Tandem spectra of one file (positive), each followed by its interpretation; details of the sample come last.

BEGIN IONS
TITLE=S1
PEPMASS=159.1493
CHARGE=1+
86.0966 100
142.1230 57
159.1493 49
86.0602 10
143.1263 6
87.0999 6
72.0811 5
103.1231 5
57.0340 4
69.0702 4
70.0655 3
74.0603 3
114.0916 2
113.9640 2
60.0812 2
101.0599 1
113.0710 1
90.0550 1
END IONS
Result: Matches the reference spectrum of C3:0 Cadaverine. Formula C8H18N2O, ion [M+H]+, structure CCC(=O)NCCCCCN. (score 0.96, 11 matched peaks). RT 16 s.
Peaks: 57.0340 C3H5O+ | 60.0812 C3H10N+ (C5H9NO lost) | 69.0702 C5H9+ (C3H10N2O lost) | 74.0603 C3H8NO+ (C5H11N lost) | 86.0602 C4H8NO+ (*CNC(=O)CC) | 86.0966 C5H12N+ (*CCCCCN) | 103.1231 C5H15N2+ (*NCCCCCN) | 142.1230 C8H16NO+ (NH3 lost) | 159.1493 precursor

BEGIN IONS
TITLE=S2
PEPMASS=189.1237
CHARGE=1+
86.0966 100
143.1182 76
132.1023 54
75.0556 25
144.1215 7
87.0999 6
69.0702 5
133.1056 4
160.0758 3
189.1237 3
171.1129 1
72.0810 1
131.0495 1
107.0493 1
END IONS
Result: Ion C8H17N2O3+, likely [M+H]+ of C8H16N2O3; structure open. Class: Carboxylic acids and derivatives. Estimated probability 0.96. RT 32 s.
Peaks: 69.0702 C5H9+ | 75.0556 C2H7N2O+ | 86.0966 C5H12N+ | 132.1023 C6H14NO2+ (C2H3NO lost) | 143.1182 C7H15N2O+ (CH2O2 lost) | 189.1237 precursor
Candidates for C8H16N2O3 [M+H]+, with the chance of each: Gly-Ile, CCC(C)C(NC(=O)CN)C(=O)O: 0.15 | Gly-Leu, CC(C)CC(NC(=O)CN)C(=O)O: 0.12 | something else: 0.73

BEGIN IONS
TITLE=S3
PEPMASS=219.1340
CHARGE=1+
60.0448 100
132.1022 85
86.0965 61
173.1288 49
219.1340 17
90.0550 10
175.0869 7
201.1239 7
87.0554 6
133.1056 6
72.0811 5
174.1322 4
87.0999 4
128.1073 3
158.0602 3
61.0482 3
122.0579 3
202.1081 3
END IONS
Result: Putatively Serylleucine (C9H18N2O4, [M+H]+): CC(C)CC(NC(=O)C(N)CO)C(=O)O Could also be Ser-Ile (CCC(C)C(NC(=O)C(N)CO)C(=O)O). Class: Organic acids and derivatives / Carboxylic acids and derivatives. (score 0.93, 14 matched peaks). RT 32 s.
Peaks: 60.0448 C2H6NO+ | 72.0811 C4H10N+ | 86.0965 C5H12N+ | 87.0554 C3H7N2O+ | 90.0550 C3H8NO2+ | 128.1073 C7H14NO+ (C2H5NO3 lost) | 132.1022 C6H14NO2+ (C3H5NO2 lost) | 173.1288 C8H17N2O2+ (CH2O2 lost) | 201.1239 C9H17N2O3+ (H2O lost) | 202.1081 C9H16NO4+ (NH3 lost) | 219.1340 precursor

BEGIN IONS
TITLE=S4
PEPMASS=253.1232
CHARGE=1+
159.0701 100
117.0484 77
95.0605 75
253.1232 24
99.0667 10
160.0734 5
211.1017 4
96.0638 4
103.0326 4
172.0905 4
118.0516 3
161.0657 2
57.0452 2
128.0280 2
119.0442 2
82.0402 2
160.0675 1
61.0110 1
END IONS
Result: Ion formula C10H17N6S+; adduct and structure open. Class: Azoles. Estimated probability 1.00. RT 38 s.
Peaks: 95.0605 C5H7N2+ | 117.0484 C4H9N2S+ | 159.0701 C5H11N4S+ (C5H6N2 lost) | 253.1232 precursor

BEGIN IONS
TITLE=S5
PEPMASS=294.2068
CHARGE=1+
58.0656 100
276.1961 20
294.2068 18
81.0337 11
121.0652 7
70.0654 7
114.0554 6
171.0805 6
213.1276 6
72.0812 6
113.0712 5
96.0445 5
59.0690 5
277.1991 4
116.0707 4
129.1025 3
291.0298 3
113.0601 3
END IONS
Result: Ion formula C17H28NO3+; adduct and structure open. Class: Phenol ethers. Estimated probability 1.00. RT 47 s.
Peaks: 58.0656 C3H8N+ | 70.0654 C4H8N+ | 72.0812 C4H10N+ | 81.0337 C5H5O+ | 96.0445 C5H6NO+ | 114.0554 C5H8NO2+ | 116.0707 C5H10NO2+ | 121.0652 C8H9O+ | 213.1276 C15H17O+ (C2H11NO2 lost) | 276.1961 C17H26NO2+ (H2O lost) | 294.2068 precursor

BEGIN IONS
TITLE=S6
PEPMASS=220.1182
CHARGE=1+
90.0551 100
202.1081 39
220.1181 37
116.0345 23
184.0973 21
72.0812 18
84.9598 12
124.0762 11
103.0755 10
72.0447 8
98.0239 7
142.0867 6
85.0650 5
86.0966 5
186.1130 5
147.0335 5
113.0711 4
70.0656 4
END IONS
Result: Level 3: C9H17NO5 | [M+H]+ | pantothenic acid or isomer | CC(C)(CO)C(O)C(=O)NCCC(=O)O. Compound class: Organic oxygen compounds / Organooxygen compounds. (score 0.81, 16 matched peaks). RT 48 s.
Peaks: 72.0447 C3H6NO+ | 85.0650 C5H9O+ | 86.0966 C5H12N+ | 90.0551 C3H8NO2+ | 98.0239 C4H4NO2+ | 103.0755 C5H11O2+ | 116.0345 C4H6NO3+ | 124.0762 C7H10NO+ (C2H8O4 lost) | 142.0867 C7H12NO2+ (C2H6O3 lost) | 184.0973 C9H14NO3+ (2 H2O lost) | 202.1081 C9H16NO4+ (H2O lost) | 220.1181 precursor

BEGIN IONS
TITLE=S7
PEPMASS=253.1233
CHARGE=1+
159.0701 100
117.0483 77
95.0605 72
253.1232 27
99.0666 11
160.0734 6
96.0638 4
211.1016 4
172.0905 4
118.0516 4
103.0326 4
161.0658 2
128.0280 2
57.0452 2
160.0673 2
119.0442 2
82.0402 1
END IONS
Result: Ion formula C10H17N6S+; adduct and structure open. Class: Azoles. Estimated probability 1.00. RT 48 s.
Peaks: 95.0605 C5H7N2+ | 117.0483 C4H9N2S+ | 159.0701 C5H11N4S+ (C5H6N2 lost) | 172.0905 C7H14N3S+ (C3H3N3 lost) | 211.1016 C9H15N4S+ (CH2N2 lost) | 253.1232 precursor

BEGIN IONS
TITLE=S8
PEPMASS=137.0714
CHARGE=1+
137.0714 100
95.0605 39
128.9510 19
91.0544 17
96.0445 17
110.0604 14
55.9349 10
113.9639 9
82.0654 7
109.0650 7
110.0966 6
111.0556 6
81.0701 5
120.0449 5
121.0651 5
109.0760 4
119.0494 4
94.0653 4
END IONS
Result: Ion formula C7H9N2O+; adduct and structure open. Estimated probability 0.91. RT 50 s.
Peaks: 81.0701 C6H9+ (CN2O lost) | 82.0654 C5H8N+ (C2HNO lost) | 94.0653 C6H8N+ (HNCO lost) | 95.0605 C5H7N2+ (C2H2O lost) | 96.0445 C5H6NO+ (C2H3N lost) | 109.0760 C6H9N2+ (CO lost) | 110.0604 C6H8NO+ (HCN lost) | 111.0556 C5H7N2O+ (C2H2 lost) | 120.0449 C7H6NO+ (NH3 lost) | 137.0714 precursor

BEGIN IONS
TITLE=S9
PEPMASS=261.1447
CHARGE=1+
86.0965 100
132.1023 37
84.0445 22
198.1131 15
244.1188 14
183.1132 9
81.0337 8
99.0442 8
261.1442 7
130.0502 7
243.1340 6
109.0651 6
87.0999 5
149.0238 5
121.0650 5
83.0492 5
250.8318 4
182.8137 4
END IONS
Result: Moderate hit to gamma-Glutamylleucine, NC(CCC(O)=NC(CC(C)C)C(=O)O)C(=O)O; C11H20N2O5 as [M+H]+. The formula is firmer than the structure. Class: Organic acids and derivatives > Carboxylic acids and derivatives. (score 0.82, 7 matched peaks). RT 57 s.
Peaks: 84.0445 C4H6NO+ | 86.0965 C5H12N+ | 130.0502 C5H8NO3+ | 132.1023 C6H14NO2+ | 198.1131 C10H16NO3+ (CH5NO2 lost) | 243.1340 C11H19N2O4+ (H2O lost) | 244.1188 C11H18NO5+ (NH3 lost) | 261.1442 precursor

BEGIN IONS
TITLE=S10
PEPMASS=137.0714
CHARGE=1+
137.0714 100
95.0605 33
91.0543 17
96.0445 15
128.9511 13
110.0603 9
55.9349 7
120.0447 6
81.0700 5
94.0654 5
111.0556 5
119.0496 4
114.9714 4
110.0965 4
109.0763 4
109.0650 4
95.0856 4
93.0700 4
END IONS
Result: Ion formula C7H9N2O+; adduct and structure open. Estimated probability 0.91. RT 72 s.
Peaks: 81.0700 C6H9+ (CN2O lost) | 94.0654 C6H8N+ (HNCO lost) | 95.0605 C5H7N2+ (C2H2O lost) | 96.0445 C5H6NO+ (C2H3N lost) | 109.0763 C6H9N2+ (CO lost) | 110.0603 C6H8NO+ (HCN lost) | 111.0556 C5H7N2O+ (C2H2 lost) | 120.0447 C7H6NO+ (NH3 lost) | 137.0714 precursor

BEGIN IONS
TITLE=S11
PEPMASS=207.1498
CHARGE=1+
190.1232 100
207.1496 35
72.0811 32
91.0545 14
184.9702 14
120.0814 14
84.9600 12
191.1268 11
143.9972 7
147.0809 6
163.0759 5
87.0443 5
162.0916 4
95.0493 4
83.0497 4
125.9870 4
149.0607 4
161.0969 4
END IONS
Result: Ion C12H19N2O+, likely [M+H]+ of C12H18N2O; structure open. Class: Benzene and substituted derivatives. Estimated probability 0.97. RT 74 s.
Peaks: 72.0811 C4H10N+ | 91.0545 C7H7+ | 95.0493 C6H7O+ | 120.0814 C8H10N+ (C4H9NO lost) | 147.0809 C10H11O+ (C2H8N2 lost) | 162.0916 C10H12NO+ (C2H7N lost) | 190.1232 C12H16NO+ (NH3 lost) | 207.1496 precursor
Candidates for C12H18N2O [M+H]+, with the chance of each: N-(4-aminobutyl)-2-phenylacetamide, NCCCCNC(=O)Cc1ccccc1 (in silico): 0.22 | something else: 0.78

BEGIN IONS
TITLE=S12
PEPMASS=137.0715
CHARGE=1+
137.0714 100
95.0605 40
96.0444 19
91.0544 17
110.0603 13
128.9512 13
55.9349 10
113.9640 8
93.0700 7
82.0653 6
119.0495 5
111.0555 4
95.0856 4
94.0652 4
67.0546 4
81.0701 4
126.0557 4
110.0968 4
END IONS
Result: Ion formula C7H9N2O+; adduct and structure open. Estimated probability 0.91. RT 83 s.
Peaks: 67.0546 C5H7+ (C2H2N2O lost) | 81.0701 C6H9+ (CN2O lost) | 82.0653 C5H8N+ (C2HNO lost) | 94.0652 C6H8N+ (HNCO lost) | 95.0605 C5H7N2+ (C2H2O lost) | 96.0444 C5H6NO+ (C2H3N lost) | 110.0603 C6H8NO+ (HCN lost) | 111.0555 C5H7N2O+ (C2H2 lost) | 137.0714 precursor

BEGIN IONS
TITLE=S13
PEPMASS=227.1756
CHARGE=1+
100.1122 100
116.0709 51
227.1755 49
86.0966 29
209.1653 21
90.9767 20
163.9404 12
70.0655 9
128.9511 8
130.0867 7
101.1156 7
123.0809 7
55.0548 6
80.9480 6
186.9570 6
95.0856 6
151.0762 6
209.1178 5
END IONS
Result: Ion formula C12H23N2O2+; adduct and structure open. Estimated probability 0.94. RT 83 s.
Peaks: 55.0548 C4H7+ | 70.0655 C4H8N+ | 86.0966 C5H12N+ | 95.0856 C7H11+ | 100.1122 C6H14N+ | 116.0709 C5H10NO2+ | 123.0809 C8H11O+ | 130.0867 C6H12NO2+ (C6H11N lost) | 209.1653 C12H21N2O+ (H2O lost) | 227.1755 precursor

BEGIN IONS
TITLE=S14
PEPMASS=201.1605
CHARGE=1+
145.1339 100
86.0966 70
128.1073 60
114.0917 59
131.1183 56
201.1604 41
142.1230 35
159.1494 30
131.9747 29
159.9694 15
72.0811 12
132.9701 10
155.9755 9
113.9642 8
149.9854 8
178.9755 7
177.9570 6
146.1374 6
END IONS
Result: Ion C10H21N2O2+, likely [M+H]+ of C10H20N2O2; structure open. Estimated probability 0.92. RT 85 s.
Peaks: 72.0811 C4H10N+ | 86.0966 C5H12N+ | 114.0917 C6H12NO+ (C4H9NO lost) | 128.1073 C7H14NO+ (C3H7NO lost) | 131.1183 C6H15N2O+ (C4H6O lost) | 142.1230 C8H16NO+ (C2H5NO lost) | 145.1339 C7H17N2O+ (C3H4O lost) | 159.1494 C8H19N2O+ (C2H2O lost) | 201.1604 precursor

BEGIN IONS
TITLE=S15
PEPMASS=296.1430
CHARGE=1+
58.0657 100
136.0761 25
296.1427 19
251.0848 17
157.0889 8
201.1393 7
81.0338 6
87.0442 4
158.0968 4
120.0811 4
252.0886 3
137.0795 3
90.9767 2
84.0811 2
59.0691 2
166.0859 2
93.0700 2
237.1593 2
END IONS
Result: Formula C14H21N3O2S, ion [M+H]+. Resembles sumatriptan (CNS(=O)(=O)Cc1ccc2[nH]cc(CCN(C)C)c2c1) but not peak for peak; possibly an isomer. Compound class: Organoheterocyclic compounds > Indoles and derivatives. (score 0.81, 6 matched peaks). RT 94 s.
Peaks: 58.0657 C3H8N+ | 158.0968 C11H12N+ | 201.1393 C13H17N2+ (CH5NO2S lost) | 251.0848 C12H15N2O2S+ (C2H7N lost) | 296.1427 precursor

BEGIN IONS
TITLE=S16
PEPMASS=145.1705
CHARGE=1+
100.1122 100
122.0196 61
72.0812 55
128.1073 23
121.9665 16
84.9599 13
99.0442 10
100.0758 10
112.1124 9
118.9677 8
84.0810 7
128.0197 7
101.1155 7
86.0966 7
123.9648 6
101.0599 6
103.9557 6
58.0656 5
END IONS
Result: Ion C8H21N2+, likely [M+H]+ of C8H20N2; structure open. Class: Organonitrogen compounds. Estimated probability 0.91. RT 103 s.
Peaks: 58.0656 C3H8N+ (C5H13N lost) | 72.0812 C4H10N+ (C4H11N lost) | 86.0966 C5H12N+ (C3H9N lost) | 100.1122 C6H14N+ (C2H7N lost)

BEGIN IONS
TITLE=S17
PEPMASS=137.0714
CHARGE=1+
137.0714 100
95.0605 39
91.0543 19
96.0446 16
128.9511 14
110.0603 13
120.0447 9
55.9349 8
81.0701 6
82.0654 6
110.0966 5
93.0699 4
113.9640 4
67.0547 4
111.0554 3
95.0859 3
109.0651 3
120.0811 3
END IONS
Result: Ion formula C7H9N2O+; adduct and structure open. Estimated probability 0.91. RT 103 s.
Peaks: 67.0547 C5H7+ (C2H2N2O lost) | 81.0701 C6H9+ (CN2O lost) | 82.0654 C5H8N+ (C2HNO lost) | 95.0605 C5H7N2+ (C2H2O lost) | 96.0446 C5H6NO+ (C2H3N lost) | 110.0603 C6H8NO+ (HCN lost) | 111.0554 C5H7N2O+ (C2H2 lost) | 120.0447 C7H6NO+ (NH3 lost) | 137.0714 precursor

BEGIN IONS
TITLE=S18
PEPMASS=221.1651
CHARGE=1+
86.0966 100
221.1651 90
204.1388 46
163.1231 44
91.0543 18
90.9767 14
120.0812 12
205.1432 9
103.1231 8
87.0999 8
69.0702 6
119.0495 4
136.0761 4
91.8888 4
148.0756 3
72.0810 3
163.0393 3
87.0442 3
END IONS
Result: Ion C13H21N2O+, likely [M+H]+ of C13H20N2O; structure open. Class: Benzene and substituted derivatives. Estimated probability 0.96. RT 109 s.
Peaks: 69.0702 C5H9+ | 86.0966 C5H12N+ | 91.0543 C7H7+ | 103.1231 C5H15N2+ | 120.0812 C8H10N+ | 163.1231 C10H15N2+ (C3H6O lost) | 204.1388 C13H18NO+ (NH3 lost) | 221.1651 precursor
Candidates for C13H20N2O [M+H]+, with the chance of each: N-(5-aminopentyl)-2-phenylacetamide, NCCCCCNC(=O)Cc1ccccc1 (in silico): 0.20 | something else: 0.80

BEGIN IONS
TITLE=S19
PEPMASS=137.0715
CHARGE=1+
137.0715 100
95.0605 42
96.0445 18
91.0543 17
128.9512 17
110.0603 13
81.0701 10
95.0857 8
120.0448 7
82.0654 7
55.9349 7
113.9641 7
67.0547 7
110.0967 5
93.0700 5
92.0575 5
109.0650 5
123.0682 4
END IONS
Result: Ion formula C7H9N2O+; adduct and structure open. Estimated probability 0.91. RT 114 s.
Peaks: 67.0547 C5H7+ (C2H2N2O lost) | 81.0701 C6H9+ (CN2O lost) | 82.0654 C5H8N+ (C2HNO lost) | 95.0605 C5H7N2+ (C2H2O lost) | 96.0445 C5H6NO+ (C2H3N lost) | 110.0603 C6H8NO+ (HCN lost) | 120.0448 C7H6NO+ (NH3 lost) | 137.0715 precursor

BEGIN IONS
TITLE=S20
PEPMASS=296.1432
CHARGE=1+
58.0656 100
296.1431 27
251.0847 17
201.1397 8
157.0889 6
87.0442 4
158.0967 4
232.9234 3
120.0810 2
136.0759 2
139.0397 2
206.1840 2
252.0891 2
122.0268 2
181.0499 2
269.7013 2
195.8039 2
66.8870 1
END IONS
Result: sumatriptan, C14H21N3O2S, [M+H]+, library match (level 2). SMILES CNS(=O)(=O)Cc1ccc2[nH]cc(CCN(C)C)c2c1. (Indoles and derivatives). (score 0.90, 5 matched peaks). RT 115 s.
Peaks: 58.0656 C3H8N+ dimethyliminium | 158.0967 C11H12N+ | 201.1397 C13H17N2+ (*Cc1ccc2[nH]cc(CCN(C)C)c2c1) | 251.0847 C12H15N2O2S+ (C2H7N lost) | 296.1431 precursor

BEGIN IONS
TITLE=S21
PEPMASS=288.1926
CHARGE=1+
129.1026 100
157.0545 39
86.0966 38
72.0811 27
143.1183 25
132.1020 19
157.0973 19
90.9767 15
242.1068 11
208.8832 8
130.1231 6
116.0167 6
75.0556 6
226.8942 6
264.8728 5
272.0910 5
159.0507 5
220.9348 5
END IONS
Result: Ion C13H26N3O4+, likely [M+H]+ of C13H25N3O4; structure open. Class: Carboxylic acids and derivatives. Estimated probability 0.92. RT 117 s.
Peaks: 72.0811 C4H10N+ | 75.0556 C2H7N2O+ | 86.0966 C5H12N+ | 129.1026 C6H13N2O+ | 130.1231 C7H16NO+ | 132.1020 C6H14NO2+ | 143.1183 C7H15N2O+ | 157.0973 C7H13N2O2+
Candidates for C13H25N3O4 [M+H]+, with the chance of each: Gly-Val-Leu, CC(C)CC(NC(=O)C(NC(=O)CN)C(C)C)C(=O)O: 0.31 | Gly-Val-Ile, CCC(C)C(NC(=O)C(NC(=O)CN)C(C)C)C(=O)O: 0.07 | something else: 0.62

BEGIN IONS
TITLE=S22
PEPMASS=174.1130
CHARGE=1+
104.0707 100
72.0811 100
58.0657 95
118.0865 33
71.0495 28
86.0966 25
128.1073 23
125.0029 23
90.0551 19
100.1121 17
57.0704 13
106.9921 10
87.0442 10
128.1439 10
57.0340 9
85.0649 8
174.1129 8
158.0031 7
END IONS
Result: Ion C8H16NO3+, likely [M+H]+ of C8H15NO3; structure open. Class: Carboxylic acids and derivatives. Estimated probability 0.98. RT 118 s.
Peaks: 57.0340 C3H5O+ | 57.0704 C4H9+ | 58.0657 C3H8N+ | 71.0495 C4H7O+ | 72.0811 C4H10N+ | 85.0649 C5H9O+ (C3H7NO2 lost) | 86.0966 C5H12N+ (C3H4O3 lost) | 87.0442 C4H7O2+ (C4H9NO lost) | 90.0551 C3H8NO2+ (C5H8O lost) | 100.1121 C6H14N+ (C2H2O3 lost) | 104.0707 C4H10NO2+ (C4H6O lost) | 118.0865 C5H12NO2+ (C3H4O lost) | 128.1073 C7H14NO+ (CH2O2 lost) | 174.1129 precursor

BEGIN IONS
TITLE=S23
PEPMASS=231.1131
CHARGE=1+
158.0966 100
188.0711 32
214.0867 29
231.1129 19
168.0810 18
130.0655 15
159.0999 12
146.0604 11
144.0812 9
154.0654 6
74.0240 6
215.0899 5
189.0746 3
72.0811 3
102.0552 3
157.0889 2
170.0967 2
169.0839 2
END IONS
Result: Putatively Tetrahydroharman-3-carboxylic acid (C13H14N2O2, [M+H]+): CC1NC(C(=O)O)Cc2c1[nH]c1ccccc21. Compound class: Alkaloids and derivatives / Harmala alkaloids. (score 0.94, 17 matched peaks). RT 124 s.
Peaks: 74.0240 C2H4NO2+ | 102.0552 C4H8NO2+ | 130.0655 C9H8N+ indolylmethyl (quinolinium) | 144.0812 C10H10N+ (C3H5NO2 lost) | 146.0604 C9H8NO+ (C4H7NO lost) | 154.0654 C11H8N+ (C2H7NO2 lost) | 158.0966 C11H12N+ (C2H3NO2 lost) | 168.0810 C12H10N+ (CH5NO2 lost) | 170.0967 C12H12N+ (CH3NO2 lost) | 188.0711 C11H10NO2+ (C2H5N lost) | 214.0867 C13H12NO2+ (NH3 lost) | 231.1129 precursor

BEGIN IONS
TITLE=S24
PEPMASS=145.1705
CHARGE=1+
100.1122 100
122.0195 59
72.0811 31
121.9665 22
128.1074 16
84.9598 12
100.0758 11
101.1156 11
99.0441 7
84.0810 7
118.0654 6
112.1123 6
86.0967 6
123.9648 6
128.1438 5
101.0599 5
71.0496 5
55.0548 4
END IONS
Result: Ion C8H21N2+, likely [M+H]+ of C8H20N2; structure open. Class: Organonitrogen compounds. Estimated probability 0.92. RT 127 s.
Peaks: 55.0548 C4H7+ (C4H14N2 lost) | 72.0811 C4H10N+ (C4H11N lost) | 86.0967 C5H12N+ (C3H9N lost) | 100.1122 C6H14N+ (C2H7N lost) | 128.1438 C8H18N+ (NH3 lost)

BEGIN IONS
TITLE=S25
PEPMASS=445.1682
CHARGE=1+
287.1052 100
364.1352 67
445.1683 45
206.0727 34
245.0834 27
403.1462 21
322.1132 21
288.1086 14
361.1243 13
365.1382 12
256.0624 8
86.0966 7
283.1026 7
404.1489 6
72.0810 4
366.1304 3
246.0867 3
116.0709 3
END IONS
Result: Unknown. RT 130 s.

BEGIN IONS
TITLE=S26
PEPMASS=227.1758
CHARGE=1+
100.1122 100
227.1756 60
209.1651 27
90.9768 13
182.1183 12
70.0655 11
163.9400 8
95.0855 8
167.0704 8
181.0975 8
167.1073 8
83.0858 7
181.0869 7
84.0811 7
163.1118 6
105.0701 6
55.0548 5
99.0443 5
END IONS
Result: Ion formula probably C12H23N2O2+. Estimated probability 0.89. RT 130 s.
Peaks: 55.0548 C4H7+ | 70.0655 C4H8N+ | 83.0858 C6H11+ | 84.0811 C5H10N+ | 95.0855 C7H11+ | 99.0443 C5H7O2+ | 100.1122 C6H14N+ | 105.0701 C8H9+ | 163.1118 C11H15O+ (CH8N2O lost) | 167.1073 C10H15O2+ (C2H8N2 lost) | 182.1183 C10H16NO2+ (C2H7N lost) | 209.1651 C12H21N2O+ (H2O lost) | 227.1756 precursor

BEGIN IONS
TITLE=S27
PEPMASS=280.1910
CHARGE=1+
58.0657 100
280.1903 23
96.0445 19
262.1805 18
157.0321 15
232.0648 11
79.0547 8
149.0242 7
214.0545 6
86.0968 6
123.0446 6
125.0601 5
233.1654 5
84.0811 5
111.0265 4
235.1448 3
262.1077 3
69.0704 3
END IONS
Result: Ion formula C16H26NO3+; adduct and structure open. Estimated probability 0.99. RT 135 s.
Peaks: 58.0657 C3H8N+ | 79.0547 C6H7+ | 84.0811 C5H10N+ | 86.0968 C5H12N+ | 96.0445 C5H6NO+ | 123.0446 C7H7O2+ | 125.0601 C7H9O2+ | 149.0242 C8H5O3+ | 262.1805 C16H24NO2+ (H2O lost) | 280.1903 precursor

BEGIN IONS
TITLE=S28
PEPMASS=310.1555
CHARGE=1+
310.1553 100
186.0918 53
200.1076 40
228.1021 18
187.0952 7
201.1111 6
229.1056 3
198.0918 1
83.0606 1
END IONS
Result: Ion C18H20N3O2+, likely [M+H]+ of C18H19N3O2; structure open. Class: Indoles and derivatives. Estimated probability 0.92. RT 141 s.
Peaks: 186.0918 C12H12NO+ | 200.1076 C13H14NO+ | 228.1021 C14H14NO2+ (C4H6N2 lost) | 310.1553 precursor
Candidates for C18H19N3O2 [M+H]+, with the chance of each: Cc1nccn1CC1CCc2c(c3cccc(O)c3n2C)C1=O: 0.27 | Cc1nccn1CC1CCc2c(c3ccc(O)cc3n2C)C1=O: 0.13 | Cc1nccn1CC1CCc2c(c3cc(O)ccc3n2C)C1=O: 0.10 | something else: 0.50

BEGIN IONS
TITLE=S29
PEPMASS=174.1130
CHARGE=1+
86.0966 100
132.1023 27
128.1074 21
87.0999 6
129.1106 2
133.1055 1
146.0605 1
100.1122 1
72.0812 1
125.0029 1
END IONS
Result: Putatively N-acetyl-l-leucine (C8H15NO3, [M+H]+): CC(=O)NC(CC(C)C)C(=O)O Isomers are not excluded. Class: Organic acids and derivatives / Carboxylic acids and derivatives. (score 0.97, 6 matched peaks). RT 143 s.
Peaks: 86.0966 C5H12N+ (C3H4O3 lost) | 128.1074 C7H14NO+ (CH2O2 lost) | 132.1023 C6H14NO2+ (C2H2O lost)

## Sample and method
Species: Homo sapiens
Mass spectrometer: Q Exactive
Study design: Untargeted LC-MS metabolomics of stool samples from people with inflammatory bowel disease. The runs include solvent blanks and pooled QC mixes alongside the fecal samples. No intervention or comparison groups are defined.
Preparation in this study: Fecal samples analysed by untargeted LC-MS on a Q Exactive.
Material: feces
Clinical group: inflammatory bowel disease
Study: IBD Stool Samples Metabolomics
